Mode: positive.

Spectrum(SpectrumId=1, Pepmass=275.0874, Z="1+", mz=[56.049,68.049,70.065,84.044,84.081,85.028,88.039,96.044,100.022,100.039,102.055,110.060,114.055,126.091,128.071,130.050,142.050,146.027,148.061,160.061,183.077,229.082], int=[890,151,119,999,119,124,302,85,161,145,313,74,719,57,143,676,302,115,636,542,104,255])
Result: C10H15N2O7+; most likely C10H14N2O7 as [M+H]+. No structure assigned. Likely class: Carboxylic acids and derivatives. RT 0.9 min.
Annotated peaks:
  56.049: C3H6N+
  68.049: C4H6N+
  70.065: C4H8N+
  84.044: C4H6NO+
  84.081: C5H10N+
  85.028: C4H5O2+
  88.039: C3H6NO2+
  96.044: C5H6NO+
  100.039: C4H6NO2+
  102.055: C4H8NO2+
  110.060: C6H8NO+
  114.055: C5H8NO2+
  126.091: C7H12NO+
  128.071: C6H10NO2+
  130.050: C5H8NO3+
  142.050: C6H8NO3+
  148.061: C5H10NO4+
  160.061: C6H10NO4+
  183.077: C8H11N2O3+ (loss of C2H4O4)
  229.082: C9H13N2O5+ (loss of CH2O2)

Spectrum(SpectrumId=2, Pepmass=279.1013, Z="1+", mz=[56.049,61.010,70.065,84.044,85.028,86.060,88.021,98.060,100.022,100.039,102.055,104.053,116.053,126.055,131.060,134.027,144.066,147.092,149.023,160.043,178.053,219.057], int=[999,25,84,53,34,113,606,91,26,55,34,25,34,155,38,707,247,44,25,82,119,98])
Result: C10H19N2O5S+; most likely C10H18N2O5S as [M+H]+. No structure assigned. Likely class: Carboxylic acids and derivatives. RT 1.1 min.
Chance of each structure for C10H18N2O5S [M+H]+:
  CC(=O)NC(CCSCCC(N)C(=O)O)C(=O)O (in silico) 0.19
  something else 0.81
Annotated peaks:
  56.049: C3H6N+
  70.065: C4H8N+
  84.044: C4H6NO+
  86.060: C4H8NO+
  88.021: C3H6NS+
  98.060: C5H8NO+
  100.039: C4H6NO2+
  126.055: C6H8NO2+
  134.027: C4H8NO2S+
  144.066: C6H10NO3+
  147.092: C9H11N2+
  160.043: C6H10NO2S+
  178.053: C6H12NO3S+

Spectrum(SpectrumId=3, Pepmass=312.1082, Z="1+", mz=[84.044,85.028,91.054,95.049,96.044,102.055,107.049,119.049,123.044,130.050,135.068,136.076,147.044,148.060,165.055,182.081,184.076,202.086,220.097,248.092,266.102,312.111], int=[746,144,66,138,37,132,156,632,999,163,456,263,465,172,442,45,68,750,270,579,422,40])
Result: C14H18NO7+; most likely C14H17NO7 as [M+H]+. No structure assigned. Likely class: Carboxylic acids and derivatives. RT 1.2 min.
Chance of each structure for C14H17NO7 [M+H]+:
  O=C(O)CCC(NC(Cc1ccc(O)cc1)C(=O)O)C(=O)O 0.15
  something else 0.85
Annotated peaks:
  84.044: C4H6NO+
  85.028: C4H5O2+
  91.054: C7H7+
  95.049: C6H7O+
  102.055: C4H8NO2+
  107.049: C7H7O+
  119.049: C8H7O+
  123.044: C7H7O2+
  130.050: C5H8NO3+
  135.068: C8H9NO+•
  136.076: C8H10NO+
  147.044: C9H7O2+
  148.060: C5H10NO4+
  165.055: C9H9O3+
  182.081: C9H12NO3+
  184.076: C12H10NO+
  202.086: C12H12NO2+
  220.097: C12H14NO3+ (loss of C2H4O4)
  248.092: C13H14NO4+ (loss of CH2O2 + H2O)
  266.102: C13H16NO5+ (loss of CH2O2)
  312.111: precursor

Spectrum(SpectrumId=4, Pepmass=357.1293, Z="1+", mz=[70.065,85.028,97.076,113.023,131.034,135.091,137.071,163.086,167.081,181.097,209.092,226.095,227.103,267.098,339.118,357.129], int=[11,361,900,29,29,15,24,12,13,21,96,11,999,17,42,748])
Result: Ion formula probably C15H21N2O8+. Another ion of the same compound would help confirm this. RT 1.2 min.
Annotated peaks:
  85.028: C4H5O2+
  97.076: C5H9N2+
  209.092: C10H13N2O3+
  227.103: C10H15N2O4+
  339.118: C15H19N2O7+ (loss of H2O)
  357.129: precursor

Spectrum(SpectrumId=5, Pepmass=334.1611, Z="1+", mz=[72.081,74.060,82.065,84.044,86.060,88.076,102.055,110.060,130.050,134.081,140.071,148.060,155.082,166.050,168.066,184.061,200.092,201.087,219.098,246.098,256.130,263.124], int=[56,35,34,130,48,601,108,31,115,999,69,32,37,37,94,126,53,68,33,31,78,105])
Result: C13H24N3O7+; most likely C13H23N3O7 as [M+H]+. No structure assigned. RT 1.2 min.
Annotated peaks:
  72.081: C4H10N+
  84.044: C4H6NO+
  86.060: C4H8NO+
  88.076: C4H10NO+
  102.055: C4H8NO2+
  130.050: C5H8NO3+
  134.081: C5H12NO3+
  140.071: C7H10NO2+
  168.066: C8H10NO3+
  184.061: C8H10NO4+
  200.092: C9H14NO4+
  201.087: C8H13N2O4+
  263.124: C10H19N2O6+ (loss of C3H5NO)

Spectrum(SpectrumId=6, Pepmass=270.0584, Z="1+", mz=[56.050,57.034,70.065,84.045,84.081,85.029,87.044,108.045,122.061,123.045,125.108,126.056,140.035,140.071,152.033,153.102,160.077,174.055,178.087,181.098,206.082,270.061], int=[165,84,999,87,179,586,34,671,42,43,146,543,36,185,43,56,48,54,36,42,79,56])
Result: C9H13NNaO7+; most likely C9H13NO7 as [M+Na]+. No structure assigned. Likely class: Carboxylic acids and derivatives. Another ion of the same compound would help confirm this. RT 1.2 min.
Annotated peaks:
  56.050: C3H6N+
  57.034: C3H5O+
  70.065: C4H8N+
  84.045: C4H6NO+
  84.081: C5H10N+
  85.029: C4H5O2+
  108.045: C6H6NO+
  122.061: C7H8NO+
  126.056: C6H8NO2+
  140.071: C7H10NO2+

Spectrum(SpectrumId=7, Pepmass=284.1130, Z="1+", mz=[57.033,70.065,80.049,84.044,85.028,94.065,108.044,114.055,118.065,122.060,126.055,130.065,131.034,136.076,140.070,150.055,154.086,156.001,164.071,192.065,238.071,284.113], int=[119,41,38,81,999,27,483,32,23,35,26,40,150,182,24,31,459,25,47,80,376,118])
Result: Ion formula probably C13H18NO6+. RT 1.2 min.
Annotated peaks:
  57.033: C3H5O+
  70.065: C4H8N+
  84.044: C4H6NO+
  85.028: C4H5O2+
  108.044: C6H6NO+
  131.034: C5H7O4+
  136.076: C8H10NO+
  154.086: C8H12NO2+
  164.071: C9H10NO2+
  192.065: C10H10NO3+ (loss of C3H8O3)
  238.071: C11H12NO5+ (loss of C2H6O)
  284.113: precursor

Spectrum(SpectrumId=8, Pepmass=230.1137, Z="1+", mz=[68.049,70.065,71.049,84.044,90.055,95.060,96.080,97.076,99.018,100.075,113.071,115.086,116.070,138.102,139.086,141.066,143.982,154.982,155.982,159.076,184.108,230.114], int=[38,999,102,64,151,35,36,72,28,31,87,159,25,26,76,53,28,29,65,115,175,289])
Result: Composition C9H16N3O4+; not identified further. Likely class: Carboxylic acids and derivatives. RT 1.3 min.
Annotated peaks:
  70.065: C4H8N+
  71.049: C4H7O+
  84.044: C4H6NO+
  90.055: C3H8NO2+
  97.076: C5H9N2+
  113.071: C5H9N2O+
  115.086: C5H11N2O+
  139.086: C7H11N2O+ (loss of C2H5NO3)
  141.066: C6H9N2O2+ (loss of C3H7NO2)
  159.076: C6H11N2O3+ (loss of C3H5NO)
  184.108: C8H14N3O2+ (loss of CH2O2)
  230.114: precursor

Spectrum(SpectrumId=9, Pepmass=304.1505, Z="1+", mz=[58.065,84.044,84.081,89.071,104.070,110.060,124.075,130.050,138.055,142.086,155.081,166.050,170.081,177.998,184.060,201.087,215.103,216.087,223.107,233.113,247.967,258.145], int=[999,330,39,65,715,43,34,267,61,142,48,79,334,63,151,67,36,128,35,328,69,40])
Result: C12H22N3O6+; most likely C12H21N3O6 as [M+H]+. No structure assigned. Likely class: Carboxylic acids and derivatives. RT 1.3 min.
Chance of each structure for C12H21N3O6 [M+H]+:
  CCC(NC(=O)CCC(NC(=O)C(C)N)C(=O)O)C(=O)O (in silico) 0.18
  something else 0.82
Annotated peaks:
  58.065: C3H8N+
  84.044: C4H6NO+
  89.071: C3H9N2O+
  104.070: C4H10NO2+
  110.060: C6H8NO+
  130.050: C5H8NO3+
  138.055: C7H8NO2+
  142.086: C7H12NO2+
  155.081: C7H11N2O2+
  166.050: C8H8NO3+
  170.081: C8H12NO3+
  184.060: C8H10NO4+
  201.087: C8H13N2O4+
  216.087: C9H14NO5+ (loss of C3H8N2O)
  233.113: C9H17N2O5+ (loss of C3H5NO)

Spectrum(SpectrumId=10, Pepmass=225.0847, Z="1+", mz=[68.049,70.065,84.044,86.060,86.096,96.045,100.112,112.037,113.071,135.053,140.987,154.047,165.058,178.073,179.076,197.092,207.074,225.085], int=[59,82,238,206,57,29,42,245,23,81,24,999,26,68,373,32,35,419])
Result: C8H14N2NaO4+; most likely C8H14N2O4 as [M+Na]+. No structure assigned. Likely class: Carboxylic acids and derivatives. RT 1.3 min.
Chance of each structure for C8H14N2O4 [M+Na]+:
  Hydroxyprolyl-Alanine, CC(NC(=O)C1CC(O)CN1)C(=O)O 0.41
  2-[[(2S)-2-acetamidopropanoyl]amino]propanoic acid, CC(=O)NC(C)C(=O)NC(C)C(=O)O 0.04
  something else 0.55
Annotated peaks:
  68.049: C4H6N+
  70.065: C4H8N+
  84.044: C4H6NO+
  86.060: C4H8NO+
  86.096: C5H12N+
  100.112: C6H14N+
  112.037: C3H7NNaO2+
  135.053: C5H8N2NaO+ (loss of C3H6O3)
  154.047: C5H9NNaO3+ (loss of C3H5NO)
  225.085: precursor

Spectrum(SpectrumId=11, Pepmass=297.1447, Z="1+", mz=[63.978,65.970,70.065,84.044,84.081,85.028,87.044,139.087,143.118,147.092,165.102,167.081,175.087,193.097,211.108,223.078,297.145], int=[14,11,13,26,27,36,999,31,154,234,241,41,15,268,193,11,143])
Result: Best formula C14H20N2O5 as [M+H]+; not identified further. RT 1.3 min.
Annotated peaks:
  87.044: C4H7O2+
  143.118: C7H15N2O+
  147.092: C9H11N2+
  165.102: C9H13N2O+
  167.081: C8H11N2O2+
  193.097: C10H13N2O2+
  211.108: C10H15N2O3+ (loss of C4H6O2)
  297.145: precursor

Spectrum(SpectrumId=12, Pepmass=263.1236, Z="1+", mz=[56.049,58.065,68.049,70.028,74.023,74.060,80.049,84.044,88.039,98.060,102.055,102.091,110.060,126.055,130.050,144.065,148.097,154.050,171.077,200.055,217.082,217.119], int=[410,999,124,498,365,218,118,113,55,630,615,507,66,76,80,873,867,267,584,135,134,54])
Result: C10H19N2O6+; most likely C10H18N2O6 as [M+H]+. No structure assigned. Likely class: Peptidomimetics. RT 1.3 min.
Annotated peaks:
  56.049: C3H6N+
  58.065: C3H8N+
  68.049: C4H6N+
  70.028: C3H4NO+
  74.023: C2H4NO2+
  74.060: C3H8NO+
  80.049: C5H6N+
  84.044: C4H6NO+
  88.039: C3H6NO2+
  98.060: C5H8NO+
  102.055: C4H8NO2+
  102.091: C5H12NO+
  110.060: C6H8NO+
  126.055: C6H8NO2+
  130.050: C5H8NO3+
  144.065: C6H10NO3+
  148.097: C6H14NO3+
  154.050: C7H8NO3+
  171.077: C7H11N2O3+ (loss of C3H8O3)
  200.055: C8H10NO5+ (loss of C2H9NO)
  217.082: C8H13N2O5+ (loss of C2H6O)

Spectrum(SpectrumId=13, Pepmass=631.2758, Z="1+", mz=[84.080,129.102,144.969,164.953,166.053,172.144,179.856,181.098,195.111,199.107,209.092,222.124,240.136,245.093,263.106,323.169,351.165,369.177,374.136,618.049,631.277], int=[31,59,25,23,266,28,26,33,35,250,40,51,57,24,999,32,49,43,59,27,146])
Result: C26H43N6O10S+; most likely C26H42N6O10S as [M+H]+. No structure assigned. RT 1.3 min.
Chance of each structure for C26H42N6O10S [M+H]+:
  CS(=O)CCC(NC(=O)C1CCCN1C(=O)C(CCC(=O)O)NC(=O)C(CCCCN)NC(=O)C1CCC(=O)N1)C(=O)O (in silico) 0.21
  something else 0.79
Annotated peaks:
  129.102: C6H13N2O+
  166.053: C5H12NO3S+
  199.107: C9H15N2O3+
  222.124: C11H16N3O2+
  369.177: C16H25N4O6+
  631.277: precursor

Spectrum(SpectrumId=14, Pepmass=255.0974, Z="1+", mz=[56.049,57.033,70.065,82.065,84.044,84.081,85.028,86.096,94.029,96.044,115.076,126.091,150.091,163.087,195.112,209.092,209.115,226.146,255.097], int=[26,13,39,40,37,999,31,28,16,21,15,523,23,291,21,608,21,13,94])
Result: Ion formula probably C11H15N2O5+. Likely class: Carboxylic acids and derivatives. RT 1.5 min.
Annotated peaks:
  82.065: C5H8N+
  84.081: C5H10N+
  126.091: C7H12NO+
  163.087: C9H11N2O+ (loss of C2H4O4)
  209.092: C10H13N2O3+ (loss of CH2O2)
  255.097: precursor

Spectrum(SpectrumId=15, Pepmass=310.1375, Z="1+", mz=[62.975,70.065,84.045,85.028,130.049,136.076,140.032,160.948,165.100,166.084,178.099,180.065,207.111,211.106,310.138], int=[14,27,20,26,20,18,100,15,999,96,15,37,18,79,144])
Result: C12H21N3NaO5+; most likely C12H21N3O5 as [M+Na]+. No structure assigned. Likely class: Carboxylic acids and derivatives. RT 1.6 min.
Chance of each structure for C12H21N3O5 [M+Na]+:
  CC(=O)NCCCCC(NC(=O)CNC(C)=O)C(=O)O (in silico) 0.19
  something else 0.81
Annotated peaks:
  140.032: C4H7NNaO3+
  165.100: C7H14N2NaO+
  166.084: C7H13NNaO2+
  310.138: precursor

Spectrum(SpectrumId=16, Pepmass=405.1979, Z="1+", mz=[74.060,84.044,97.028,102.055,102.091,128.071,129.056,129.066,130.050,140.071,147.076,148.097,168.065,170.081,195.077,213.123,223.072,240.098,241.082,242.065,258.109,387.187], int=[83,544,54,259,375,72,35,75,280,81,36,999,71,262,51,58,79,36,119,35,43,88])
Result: C16H29N4O8+; most likely C16H28N4O8 as [M+H]+. No structure assigned. Likely class: Carboxylic acids and derivatives. RT 1.6 min.
Annotated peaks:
  74.060: C3H8NO+
  84.044: C4H6NO+
  97.028: C5H5O2+
  102.055: C4H8NO2+
  102.091: C5H12NO+
  128.071: C6H10NO2+
  129.066: C5H9N2O2+
  130.050: C5H8NO3+
  140.071: C7H10NO2+
  148.097: C6H14NO3+
  168.065: C8H10NO3+
  170.081: C8H12NO3+
  195.077: C9H11N2O3+
  213.123: C10H17N2O3+
  241.082: C10H13N2O5+
  258.109: C10H16N3O5+
  387.187: C16H27N4O7+ (loss of H2O)

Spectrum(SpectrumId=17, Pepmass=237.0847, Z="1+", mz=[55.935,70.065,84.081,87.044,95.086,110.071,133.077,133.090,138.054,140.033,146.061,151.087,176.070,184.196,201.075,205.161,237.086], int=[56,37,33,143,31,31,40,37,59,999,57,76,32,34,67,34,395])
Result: Composition C9H14N2NaO4+; not identified further. Another ion of the same compound would help confirm this. RT 1.6 min.
Annotated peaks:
  87.044: C4H7O2+
  138.054: C7H8NO2+ (loss of C2H6NNaO2)
  140.033: C4H7NNaO3+ (loss of C5H7NO)
  146.061: C9H8NO+ (loss of H6NNaO3)
  151.087: C8H11N2O+ (loss of CH3NaO3)
  237.086: precursor

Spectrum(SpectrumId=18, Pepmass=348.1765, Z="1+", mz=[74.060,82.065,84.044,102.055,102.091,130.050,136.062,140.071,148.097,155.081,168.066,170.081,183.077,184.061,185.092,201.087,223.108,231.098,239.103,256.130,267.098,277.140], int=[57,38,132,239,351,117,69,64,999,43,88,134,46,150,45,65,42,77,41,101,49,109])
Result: C14H26N3O7+; most likely C14H25N3O7 as [M+H]+. No structure assigned. RT 1.7 min.
Annotated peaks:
  74.060: C3H8NO+
  84.044: C4H6NO+
  102.055: C4H8NO2+
  102.091: C5H12NO+
  130.050: C5H8NO3+
  140.071: C7H10NO2+
  148.097: C6H14NO3+
  155.081: C7H11N2O2+
  168.066: C8H10NO3+
  170.081: C8H12NO3+
  183.077: C8H11N2O3+
  184.061: C8H10NO4+
  185.092: C8H13N2O3+
  201.087: C8H13N2O4+
  223.108: C11H15N2O3+
  239.103: C11H15N2O4+
  256.130: C11H18N3O4+ (loss of C3H8O3)
  267.098: C12H15N2O5+ (loss of C2H11NO2)

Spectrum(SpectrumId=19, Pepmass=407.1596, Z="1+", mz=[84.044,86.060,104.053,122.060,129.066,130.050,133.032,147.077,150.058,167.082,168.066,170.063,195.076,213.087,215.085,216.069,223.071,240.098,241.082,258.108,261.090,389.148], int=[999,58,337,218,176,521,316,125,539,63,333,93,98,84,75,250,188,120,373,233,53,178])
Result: C15H27N4O7S+; most likely C15H26N4O7S as [M+H]+. No structure assigned. Likely class: Carboxylic acids and derivatives. RT 1.8 min.
Chance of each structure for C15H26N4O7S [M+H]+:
  CSCCC(NC(=O)CCC(N)C(=O)NC(CCC(N)=O)C(=O)O)C(=O)O (in silico) 0.12
  something else 0.88
Annotated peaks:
  84.044: C4H6NO+
  86.060: C4H8NO+
  104.053: C4H10NS+
  122.060: C7H8NO+
  129.066: C5H9N2O2+
  130.050: C5H8NO3+
  133.032: C5H9O2S+
  147.077: C5H11N2O3+
  150.058: C5H12NO2S+
  167.082: C8H11N2O2+
  168.066: C8H10NO3+
  170.063: C8H12NOS+
  195.076: C9H11N2O3+
  213.087: C9H13N2O4+
  215.085: C9H15N2O2S+
  216.069: C9H14NO3S+
  223.071: C10H11N2O4+
  240.098: C10H14N3O4+
  241.082: C10H13N2O5+
  258.108: C10H16N3O5+
  261.090: C10H17N2O4S+
  389.148: C15H25N4O6S+ (loss of H2O)

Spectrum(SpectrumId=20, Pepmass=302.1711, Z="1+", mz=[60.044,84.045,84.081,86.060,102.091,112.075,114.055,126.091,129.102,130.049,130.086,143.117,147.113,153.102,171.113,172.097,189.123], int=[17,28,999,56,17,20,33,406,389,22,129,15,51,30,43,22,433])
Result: C13H24N3O5+; most likely C13H23N3O5 as [M+H]+. No structure assigned. Likely class: Carboxylic acids and derivatives. RT 1.8 min.
Chance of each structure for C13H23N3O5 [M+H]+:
  CC(=O)NCCCCC(NC(=O)C(C)NC(C)=O)C(=O)O (in silico) 0.12
  something else 0.88
Annotated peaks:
  84.081: C5H10N+
  86.060: C4H8NO+
  126.091: C7H12NO+
  129.102: C6H13N2O+
  130.086: C6H12NO2+
  147.113: C6H15N2O2+
  171.113: C8H15N2O2+
  189.123: C8H17N2O3+

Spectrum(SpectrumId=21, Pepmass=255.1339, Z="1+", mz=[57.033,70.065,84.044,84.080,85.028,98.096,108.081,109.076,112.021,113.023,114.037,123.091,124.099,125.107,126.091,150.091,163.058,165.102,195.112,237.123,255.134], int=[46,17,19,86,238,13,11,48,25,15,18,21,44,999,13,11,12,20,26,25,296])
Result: C12H19N2O4+; most likely C12H18N2O4 as [M+H]+. No structure assigned. RT 1.9 min.
Annotated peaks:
  57.033: C3H5O+
  84.080: C5H10N+
  85.028: C4H5O2+
  109.076: C6H9N2+
  125.107: C7H13N2+
  255.134: precursor

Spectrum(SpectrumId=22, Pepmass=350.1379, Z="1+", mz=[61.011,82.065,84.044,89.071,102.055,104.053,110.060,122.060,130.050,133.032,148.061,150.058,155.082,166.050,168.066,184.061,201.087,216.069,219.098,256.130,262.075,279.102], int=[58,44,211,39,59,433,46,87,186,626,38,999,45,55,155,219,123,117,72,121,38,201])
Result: C13H24N3O6S+; most likely C13H23N3O6S as [M+H]+. No structure assigned. Likely class: Carboxylic acids and derivatives. RT 1.9 min.
Chance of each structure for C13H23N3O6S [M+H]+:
  CSCCC(NC(=O)CCC(NC(=O)C(C)N)C(=O)O)C(=O)O (in silico) 0.22
  something else 0.78
Annotated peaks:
  61.011: C2H5S+
  82.065: C5H8N+
  84.044: C4H6NO+
  102.055: C4H8NO2+
  104.053: C4H10NS+
  110.060: C6H8NO+
  122.060: C7H8NO+
  130.050: C5H8NO3+
  133.032: C5H9O2S+
  150.058: C5H12NO2S+
  155.082: C7H11N2O2+
  166.050: C8H8NO3+
  168.066: C8H10NO3+
  184.061: C8H10NO4+
  201.087: C8H13N2O4+
  216.069: C9H14NO3S+
  219.098: C8H15N2O5+
  256.130: C11H18N3O4+ (loss of C2H6O2S)

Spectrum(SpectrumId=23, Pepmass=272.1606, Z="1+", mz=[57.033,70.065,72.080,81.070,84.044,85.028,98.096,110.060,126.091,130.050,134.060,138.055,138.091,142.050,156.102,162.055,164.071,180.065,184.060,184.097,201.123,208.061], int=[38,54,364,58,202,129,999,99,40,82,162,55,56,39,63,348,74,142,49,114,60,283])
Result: Composition C12H22N3O4+; not identified further. RT 1.9 min.
Annotated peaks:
  70.065: C4H8N+
  72.080: C4H10N+
  81.070: C6H9+
  84.044: C4H6NO+
  85.028: C4H5O2+
  98.096: C6H12N+
  110.060: C6H8NO+
  126.091: C7H12NO+
  130.050: C5H8NO3+
  134.060: C8H8NO+
  138.055: C7H8NO2+
  138.091: C8H12NO+
  156.102: C8H14NO2+
  162.055: C9H8NO2+
  164.071: C9H10NO2+
  180.065: C9H10NO3+ (loss of C3H12N2O)
  184.060: C8H10NO4+ (loss of C4H12N2)
  184.097: C9H14NO3+ (loss of C3H8N2O)
  201.123: C9H17N2O3+ (loss of C3H5NO)

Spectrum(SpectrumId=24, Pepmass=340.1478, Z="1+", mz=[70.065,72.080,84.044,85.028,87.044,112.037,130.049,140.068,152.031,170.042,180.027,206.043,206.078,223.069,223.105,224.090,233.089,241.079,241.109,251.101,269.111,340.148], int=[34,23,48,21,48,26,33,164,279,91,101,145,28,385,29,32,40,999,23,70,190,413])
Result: C13H23N3NaO6+; most likely C13H23N3O6 as [M+Na]+. No structure assigned. RT 1.9 min.
Annotated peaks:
  84.044: C4H6NO+
  87.044: C4H7O2+
  140.068: C5H11NNaO2+
  152.031: C5H7NNaO3+
  170.042: C5H9NNaO4+
  180.027: C6H7NNaO4+
  206.043: C8H9NNaO4+
  223.069: C8H12N2NaO4+
  241.079: C8H14N2NaO5+ (loss of C5H9NO)
  251.101: C10H16N2NaO4+ (loss of C3H7NO2)
  269.111: C10H18N2NaO5+ (loss of C3H5NO)
  340.148: precursor

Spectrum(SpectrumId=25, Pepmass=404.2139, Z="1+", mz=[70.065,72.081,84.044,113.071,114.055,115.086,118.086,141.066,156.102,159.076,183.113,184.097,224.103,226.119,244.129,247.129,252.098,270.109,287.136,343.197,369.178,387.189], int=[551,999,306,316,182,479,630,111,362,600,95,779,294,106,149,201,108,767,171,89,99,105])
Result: C16H30N5O7+; most likely C16H29N5O7 as [M+H]+. No structure assigned. Likely class: Carboxylic acids and derivatives. RT 1.9 min.
Annotated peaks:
  70.065: C4H8N+
  72.081: C4H10N+
  84.044: C4H6NO+
  113.071: C5H9N2O+
  114.055: C5H8NO2+
  115.086: C5H11N2O+
  118.086: C5H12NO2+
  141.066: C6H9N2O2+
  156.102: C8H14NO2+
  159.076: C6H11N2O3+
  183.113: C9H15N2O2+
  184.097: C9H14NO3+
  224.103: C10H14N3O3+
  226.119: C10H16N3O3+
  244.129: C10H18N3O4+
  247.129: C10H19N2O5+
  252.098: C13H16O5+•
  270.109: C11H16N3O5+
  287.136: C13H21NO6+•
  343.197: C15H27N4O5+ (loss of CH3NO2)

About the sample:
Sample origin: Amycolatopsis japonicum
MS platform: Orbitrap ID-X
Preparation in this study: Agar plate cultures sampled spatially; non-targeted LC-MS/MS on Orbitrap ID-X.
Setting: agar plate
Genotype: EDDS gene deletion mutant
Title: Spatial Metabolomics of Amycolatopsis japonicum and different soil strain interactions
